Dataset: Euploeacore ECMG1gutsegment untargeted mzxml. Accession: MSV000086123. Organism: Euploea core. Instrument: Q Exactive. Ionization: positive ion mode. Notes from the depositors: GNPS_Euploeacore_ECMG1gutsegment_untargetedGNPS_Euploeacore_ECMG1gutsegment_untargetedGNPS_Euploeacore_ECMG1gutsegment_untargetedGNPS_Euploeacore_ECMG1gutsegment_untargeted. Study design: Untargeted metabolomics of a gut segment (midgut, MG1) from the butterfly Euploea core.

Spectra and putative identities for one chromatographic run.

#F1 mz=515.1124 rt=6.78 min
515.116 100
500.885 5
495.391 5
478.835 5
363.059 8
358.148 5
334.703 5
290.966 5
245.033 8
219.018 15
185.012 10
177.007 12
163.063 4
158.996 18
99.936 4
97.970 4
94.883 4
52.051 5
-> Not annotated.

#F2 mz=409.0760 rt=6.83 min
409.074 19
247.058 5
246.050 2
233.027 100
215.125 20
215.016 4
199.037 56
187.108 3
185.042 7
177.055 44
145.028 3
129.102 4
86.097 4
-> [M+Na]+ of C16H18O11: O-Feruloylgalactaric acid, COc1cc(C=CC(=O)OC(C(=O)O)C(O)C(O)C(O)C(=O)O)ccc1O, or an isomer much like it. Likely class: Organooxygen compounds.
Candidates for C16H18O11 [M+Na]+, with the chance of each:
- O-Feruloylgalactaric acid, COc1cc(C=CC(=O)OC(C(=O)O)C(O)C(O)C(O)C(=O)O)ccc1O, p=0.40
- none of these, p=0.60
Peaks:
- 177.055 = C10H9O3+
- 185.042 = C6H10NaO5+
- 199.037 = C10H8NaO3+
- 215.016 = C6H8NaO7+
- 233.027 = C6H10NaO8+
- 247.058 = C11H12NaO5+
- 409.074 = C16H18NaO11+ precursor

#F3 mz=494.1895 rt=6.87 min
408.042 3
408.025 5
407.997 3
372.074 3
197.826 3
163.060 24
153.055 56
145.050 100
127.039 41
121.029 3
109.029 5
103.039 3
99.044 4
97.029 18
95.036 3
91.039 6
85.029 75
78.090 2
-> Likely formula C20H28O13 ([M+NH4]+, ion C20H32NO13+).
Candidates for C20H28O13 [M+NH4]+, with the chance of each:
- COC(=O)c1ccc(OC2OC(CO)C(O)C(O)C2OC2OC(CO)C(O)C(O)C2O)cc1, p=0.09
- COC(=O)c1ccc(OC2OC(CO)C(OC3OC(CO)C(O)C(O)C3O)C(O)C2O)cc1, p=0.07
- COC(=O)c1ccccc1OC1OC(COC2OC(CO)C(O)C(O)C2O)C(O)C(O)C1O (in silico), p=0.07
- COC(=O)c1ccccc1OC1OC(CO)C(O)C(O)C1OC1OC(CO)C(O)C(O)C1O, p=0.04
- COC(=O)c1ccccc1OC1OC(CO)C(OC2OC(CO)C(O)C(O)C2O)C(O)C1O, p=0.03
- none of these, p=0.70
Peaks:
- 85.029 = C4H5O2+
- 91.039 = C3H7O3+
- 97.029 = C5H5O2+
- 109.029 = C6H5O2+
- 127.039 = C6H7O3+
- 145.050 = C6H9O4+
- 153.055 = C8H9O3+
- 163.060 = C6H11O5+

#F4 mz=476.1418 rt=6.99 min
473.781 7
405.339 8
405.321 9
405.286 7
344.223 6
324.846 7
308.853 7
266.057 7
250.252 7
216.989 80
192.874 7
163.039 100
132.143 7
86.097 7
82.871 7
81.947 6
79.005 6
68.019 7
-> Unknown.

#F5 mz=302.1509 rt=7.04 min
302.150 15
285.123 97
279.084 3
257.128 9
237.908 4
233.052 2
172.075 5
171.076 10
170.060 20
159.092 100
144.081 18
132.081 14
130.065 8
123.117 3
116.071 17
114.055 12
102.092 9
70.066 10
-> C16H19N3O3, [M+H]+: trp-pro or an isomer (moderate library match). NC(Cc1c[nH]c2ccccc12)C(=O)N1CCCC1C(=O)O. Compound class: Organic acids and derivatives > Carboxylic acids and derivatives.
Peaks:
- 132.081 = C9H10N+
- 144.081 = C10H10N+
- 159.092 = C10H11N2+
- 170.060 = C11H8NO+
- 257.128 = C15H17N2O2+ (CH3NO lost)
- 285.123 = C16H17N2O3+ (NH3 lost)
- 302.150 = C16H20N3O3+ precursor

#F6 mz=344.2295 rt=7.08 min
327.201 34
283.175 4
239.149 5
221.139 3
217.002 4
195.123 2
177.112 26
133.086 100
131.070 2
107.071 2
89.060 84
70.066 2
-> heptaethylene glycol, OCCOCCOCCOCCOCCOCCOCCO; C14H30O8, [M+NH4]+. No standard was run. Likely class: Organooxygen compounds.
Candidates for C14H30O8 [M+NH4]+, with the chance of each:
- heptaethylene glycol, OCCOCCOCCOCCOCCOCCOCCO, p=0.96
- none of these, p=0.04
Peaks:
- 89.060 = C4H9O2+
- 133.086 = C6H13O3+
- 177.112 = C8H17O4+
- 239.149 = C10H23O6+
- 283.175 = C12H27O7+ (C2H7NO lost)
- 327.201 = C14H31O8+ (NH3 lost)

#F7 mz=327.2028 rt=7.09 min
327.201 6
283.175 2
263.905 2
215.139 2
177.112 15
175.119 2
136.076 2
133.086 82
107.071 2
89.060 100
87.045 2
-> Composition C14H31O8+; not identified further. May be an in-source fragment of F6.
Peaks:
- 89.060 = C4H9O2+
- 133.086 = C6H13O3+
- 177.112 = C8H17O4+
- 327.201 = C14H31O8+ precursor

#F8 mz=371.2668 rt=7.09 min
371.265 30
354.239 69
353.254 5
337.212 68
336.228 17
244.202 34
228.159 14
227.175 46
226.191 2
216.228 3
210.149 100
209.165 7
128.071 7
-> Composition C18H35N4O4+; not identified further.
Peaks:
- 128.071 = C6H10NO2+
- 209.165 = C12H21N2O+
- 210.149 = C12H20NO2+
- 227.175 = C12H23N2O2+
- 228.159 = C12H22NO3+
- 244.202 = C12H26N3O2+
- 336.228 = C18H30N3O3+ (H2O + NH3 lost)
- 353.254 = C18H33N4O3+ (H2O lost)
- 354.239 = C18H32N3O4+ (NH3 lost)
- 371.265 = C18H35N4O4+ precursor

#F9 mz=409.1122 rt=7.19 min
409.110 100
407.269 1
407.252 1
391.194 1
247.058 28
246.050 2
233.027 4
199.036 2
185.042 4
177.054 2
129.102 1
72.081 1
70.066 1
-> Likely formula C17H22O10 ([M+Na]+, ion C17H22NaO10+).
Peaks:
- 177.054 = C10H9O3+
- 185.042 = C6H10NaO5+
- 199.036 = C10H8NaO3+
- 233.027 = C6H10NaO8+
- 247.058 = C11H12NaO5+
- 409.110 = C17H22NaO10+ precursor

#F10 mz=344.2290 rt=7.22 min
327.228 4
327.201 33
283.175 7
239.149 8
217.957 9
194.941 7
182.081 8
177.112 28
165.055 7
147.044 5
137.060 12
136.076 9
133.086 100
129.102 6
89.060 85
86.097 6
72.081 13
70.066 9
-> heptaethylene glycol, OCCOCCOCCOCCOCCOCCOCCO; C14H30O8, [M+NH4]+. No standard was run. Likely class: Organooxygen compounds.
Candidates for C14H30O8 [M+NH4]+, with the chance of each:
- heptaethylene glycol, OCCOCCOCCOCCOCCOCCOCCO, p=0.91
- none of these, p=0.09
Peaks:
- 89.060 = C4H9O2+
- 133.086 = C6H13O3+
- 137.060 = C8H9O2+
- 147.044 = C9H7O2+
- 165.055 = C9H9O3+
- 177.112 = C8H17O4+
- 182.081 = C9H12NO3+
- 239.149 = C10H23O6+
- 283.175 = C12H27O7+ (C2H7NO lost)
- 327.201 = C14H31O8+ (NH3 lost)

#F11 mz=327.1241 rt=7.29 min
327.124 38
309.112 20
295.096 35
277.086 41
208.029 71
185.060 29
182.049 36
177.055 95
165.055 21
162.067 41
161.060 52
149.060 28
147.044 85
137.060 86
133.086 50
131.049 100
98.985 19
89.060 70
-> Composition C19H19O5+; not identified further.
Peaks:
- 131.049 = C9H7O+
- 137.060 = C8H9O2+
- 147.044 = C9H7O2+
- 149.060 = C9H9O2+
- 161.060 = C10H9O2+
- 162.067 = C10H10O2+•
- 165.055 = C9H9O3+
- 177.055 = C10H9O3+
- 185.060 = C12H9O2+
- 277.086 = C18H13O3+ (CH6O2 lost)
- 295.096 = C18H15O4+ (CH4O lost)
- 309.112 = C19H17O4+ (H2O lost)
- 327.124 = C19H19O5+ precursor

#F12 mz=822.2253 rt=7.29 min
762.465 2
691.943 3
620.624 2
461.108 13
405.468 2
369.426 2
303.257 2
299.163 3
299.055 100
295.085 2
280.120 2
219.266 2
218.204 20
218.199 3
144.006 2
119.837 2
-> Not annotated.

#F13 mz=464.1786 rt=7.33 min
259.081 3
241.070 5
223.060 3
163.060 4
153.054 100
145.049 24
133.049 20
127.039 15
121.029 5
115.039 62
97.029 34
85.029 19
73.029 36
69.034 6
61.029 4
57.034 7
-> Putatively Gaultherin (C19H26O12, [M+NH4]+): COC(=O)c1ccccc1OC1OC(COC2OCC(O)C(O)C2O)C(O)C(O)C1O Regioisomers cannot be ruled out by MS2. Class: Organooxygen compounds.
Peaks:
- 57.034 = C3H5O+
- 61.029 = C2H5O2+
- 69.034 = C4H5O+
- 73.029 = C3H5O2+
- 85.029 = C4H5O2+
- 97.029 = C5H5O2+
- 115.039 = C5H7O3+
- 121.029 = C7H5O2+
- 127.039 = C6H7O3+
- 133.049 = C5H9O4+
- 145.049 = C6H9O4+
- 153.054 = C8H9O3+
- 163.060 = C6H11O5+
- 223.060 = C11H11O5+
- 241.070 = C11H13O6+
- 259.081 = C11H15O7+

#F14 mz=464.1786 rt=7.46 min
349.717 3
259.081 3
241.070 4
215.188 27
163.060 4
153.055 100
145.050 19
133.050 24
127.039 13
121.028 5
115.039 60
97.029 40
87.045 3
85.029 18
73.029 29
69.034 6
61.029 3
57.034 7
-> Composition C19H30NO12+; not identified further. Likely class: Organooxygen compounds.
Peaks:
- 57.034 = C3H5O+
- 69.034 = C4H5O+
- 73.029 = C3H5O2+
- 85.029 = C4H5O2+
- 97.029 = C5H5O2+
- 115.039 = C5H7O3+
- 121.028 = C7H5O2+
- 127.039 = C6H7O3+
- 133.050 = C5H9O4+
- 145.050 = C6H9O4+
- 153.055 = C8H9O3+
- 241.070 = C11H13O6+

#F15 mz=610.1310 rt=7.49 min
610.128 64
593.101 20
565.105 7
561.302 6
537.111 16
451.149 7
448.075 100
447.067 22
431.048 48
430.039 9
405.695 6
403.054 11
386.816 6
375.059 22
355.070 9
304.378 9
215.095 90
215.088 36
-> No confident match or formula.

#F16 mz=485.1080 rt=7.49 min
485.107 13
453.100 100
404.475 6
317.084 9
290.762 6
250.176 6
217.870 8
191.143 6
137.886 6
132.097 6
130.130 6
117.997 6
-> Unassigned.

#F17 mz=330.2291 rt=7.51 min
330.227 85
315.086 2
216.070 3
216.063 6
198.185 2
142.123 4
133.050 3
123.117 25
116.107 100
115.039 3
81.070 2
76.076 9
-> Likely formula C17H31NO5 ([M+H]+, ion C17H32NO5+). Likely class: Fatty Acyls.
Candidates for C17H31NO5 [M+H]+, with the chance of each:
- COCCN1C(C)(C)CC(OC(=O)CCCC(=O)O)CC1(C)C (in silico), p=0.09
- COCCN1C(C)(C)CC(OC(=O)CCC(=O)OC)CC1(C)C (in silico), p=0.06
- none of these, p=0.85
Peaks:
- 76.076 = C3H10NO+
- 116.107 = C6H14NO+
- 123.117 = C9H15+
- 330.227 = C17H32NO5+ precursor

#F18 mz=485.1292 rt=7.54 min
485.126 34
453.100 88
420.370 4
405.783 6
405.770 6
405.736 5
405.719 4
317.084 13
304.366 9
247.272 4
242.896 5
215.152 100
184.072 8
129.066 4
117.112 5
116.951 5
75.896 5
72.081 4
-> Not annotated.

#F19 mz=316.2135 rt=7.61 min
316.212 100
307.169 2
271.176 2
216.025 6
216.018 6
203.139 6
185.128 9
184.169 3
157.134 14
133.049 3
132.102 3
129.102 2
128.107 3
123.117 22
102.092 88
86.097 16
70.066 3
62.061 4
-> Likely formula C16H29NO5 ([M+H]+, ion C16H30NO5+). Likely class: Fatty Acyls.
Candidates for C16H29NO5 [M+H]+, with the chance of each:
- COC(=O)CCC(=O)OCCN1C(C)(C)CC(O)CC1(C)C, p=0.10
- CC1(C)CC(OC(=O)CCCC(=O)O)CC(C)(C)N1CCO (in silico), p=0.04
- COC(=O)CCC(=O)OC1CC(C)(C)N(CCO)C(C)(C)C1 (in silico), p=0.04
- none of these, p=0.82
Peaks:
- 62.061 = C2H8NO+
- 86.097 = C5H12N+
- 102.092 = C5H12NO+
- 123.117 = C9H15+
- 316.212 = C16H30NO5+ precursor

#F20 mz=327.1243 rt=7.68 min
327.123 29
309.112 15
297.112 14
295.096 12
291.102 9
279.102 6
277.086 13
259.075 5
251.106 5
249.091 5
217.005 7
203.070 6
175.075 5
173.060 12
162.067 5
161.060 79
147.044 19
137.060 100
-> Composition C19H19O5+; not identified further.
Candidates, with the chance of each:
- COc1cc(C2Oc3ccc(C=CC=O)cc3C2CO)ccc1O as [M+H]+, p=0.19
- COc1cc(C2Oc3c(O)cc(C=CCO)cc3C2CO)ccc1O as [M+H-H2O]+, p=0.06
- none of these, p=0.75
Peaks:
- 137.060 = C8H9O2+
- 147.044 = C9H7O2+
- 161.060 = C10H9O2+
- 173.060 = C11H9O2+
- 175.075 = C11H11O2+
- 203.070 = C12H11O3+
- 249.091 = C17H13O2+ (C2H6O3 lost)
- 251.106 = C17H15O2+ (C2H4O3 lost)
- 259.075 = C18H11O2+ (CH8O3 lost)
- 277.086 = C18H13O3+ (CH6O2 lost)
- 279.102 = C18H15O3+ (CH4O2 lost)
- 291.102 = C19H15O3+ (2 H2O lost)
- 295.096 = C18H15O4+ (CH4O lost)
- 297.112 = C18H17O4+ (CH2O lost)
- 309.112 = C19H17O4+ (H2O lost)
- 327.123 = C19H19O5+ precursor

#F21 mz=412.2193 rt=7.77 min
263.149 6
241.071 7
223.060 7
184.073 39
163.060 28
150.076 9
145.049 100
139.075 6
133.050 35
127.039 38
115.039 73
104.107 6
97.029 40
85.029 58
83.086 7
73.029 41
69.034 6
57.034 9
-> The ion is best explained as C17H34NO10+.
Peaks:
- 57.034 = C3H5O+
- 69.034 = C4H5O+
- 73.029 = C3H5O2+
- 83.086 = C6H11+
- 85.029 = C4H5O2+
- 97.029 = C5H5O2+
- 104.107 = C5H14NO+
- 115.039 = C5H7O3+
- 127.039 = C6H7O3+
- 133.050 = C5H9O4+
- 139.075 = C8H11O2+
- 145.049 = C6H9O4+
- 150.076 = C5H12NO4+
- 163.060 = C6H11O5+
- 184.073 = C9H12O4+•
- 223.060 = C11H11O5+
- 263.149 = C12H23O6+

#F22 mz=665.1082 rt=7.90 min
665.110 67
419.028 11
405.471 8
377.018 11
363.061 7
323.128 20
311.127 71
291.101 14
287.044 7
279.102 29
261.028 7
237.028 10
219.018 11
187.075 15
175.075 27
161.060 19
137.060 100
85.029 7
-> No confident match or formula.

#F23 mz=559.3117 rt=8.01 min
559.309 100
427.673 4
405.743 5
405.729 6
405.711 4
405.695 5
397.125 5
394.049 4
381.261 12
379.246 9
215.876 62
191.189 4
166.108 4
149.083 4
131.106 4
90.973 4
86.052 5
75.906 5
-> Unassigned.

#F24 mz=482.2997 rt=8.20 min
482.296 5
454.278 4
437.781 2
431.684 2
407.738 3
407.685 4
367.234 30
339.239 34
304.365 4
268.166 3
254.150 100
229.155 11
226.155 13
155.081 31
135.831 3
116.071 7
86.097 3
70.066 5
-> Likely formula C23H39N5O6 ([M+H]+, ion C23H40N5O6+). Likely class: Polypeptides.
Peaks:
- 70.066 = C4H8N+
- 116.071 = C5H10NO2+
- 155.081 = C7H11N2O2+
- 226.155 = C11H20N3O2+
- 229.155 = C11H21N2O3+
- 254.150 = C12H20N3O3+
- 339.239 = C17H31N4O3+
- 367.234 = C18H31N4O4+
- 482.296 = C23H40N5O6+ precursor

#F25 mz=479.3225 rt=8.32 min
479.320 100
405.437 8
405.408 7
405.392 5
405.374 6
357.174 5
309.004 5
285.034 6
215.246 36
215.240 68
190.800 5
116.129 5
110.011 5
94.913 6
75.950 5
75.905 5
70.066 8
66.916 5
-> Unassigned.

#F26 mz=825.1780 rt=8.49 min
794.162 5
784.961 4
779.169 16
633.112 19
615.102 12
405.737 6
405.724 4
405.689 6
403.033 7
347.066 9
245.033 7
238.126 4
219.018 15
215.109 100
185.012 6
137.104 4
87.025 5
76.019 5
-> Not annotated.

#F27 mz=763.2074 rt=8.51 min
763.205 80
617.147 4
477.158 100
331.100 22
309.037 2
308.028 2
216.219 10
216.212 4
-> [M+Na]+ of C33H40O19: Clitorin, CC1OC(OCC2OC(Oc3c(-c4ccc(O)cc4)oc4cc(O)cc(O)c4c3=O)C(OC3OC(C)C(O)C(O)C3O)C(O)C2O)C(O)C(O)C1O, or an isomer much like it. Likely class: Flavonoids.
Candidates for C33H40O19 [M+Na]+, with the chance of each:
- Clitorin, CC1OC(OCC2OC(Oc3c(-c4ccc(O)cc4)oc4cc(O)cc(O)c4c3=O)C(OC3OC(C)C(O)C(O)C3O)C(O)C2O)C(O)C(O)C1O, p=0.21
- CC1OC(OCC2OC(Oc3c(-c4ccc(O)cc4)oc4cc(O)cc(O)c4c3=O)C(O)C(OC3OC(C)C(O)C(O)C3O)C2O)C(O)C(O)C1O, p=0.09
- none of these, p=0.70
Peaks:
- 331.100 = C12H20NaO9+
- 617.147 = C27H30NaO15+
- 763.205 = C33H40NaO19+ precursor

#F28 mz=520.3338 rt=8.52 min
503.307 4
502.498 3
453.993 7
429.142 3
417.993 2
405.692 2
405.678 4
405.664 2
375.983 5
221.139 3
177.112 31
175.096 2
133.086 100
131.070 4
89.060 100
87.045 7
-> Level 3: C22H46O12 | [M+NH4]+ | undecaethylene glycol or isomer | OCCOCCOCCOCCOCCOCCOCCOCCOCCOCCOCCO. Belongs to Organic oxygen compounds > Organooxygen compounds.
Peaks:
- 87.045 = C4H7O2+
- 89.060 = C4H9O2+
- 131.070 = C6H11O3+
- 133.086 = C6H13O3+
- 175.096 = C8H15O4+
- 177.112 = C8H17O4+
- 221.139 = C10H21O5+
- 503.307 = C22H47O12+ (NH3 lost)

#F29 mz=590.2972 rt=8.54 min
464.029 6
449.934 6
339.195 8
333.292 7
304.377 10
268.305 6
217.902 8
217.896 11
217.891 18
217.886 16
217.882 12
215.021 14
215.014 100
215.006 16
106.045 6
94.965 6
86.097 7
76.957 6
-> Not annotated.
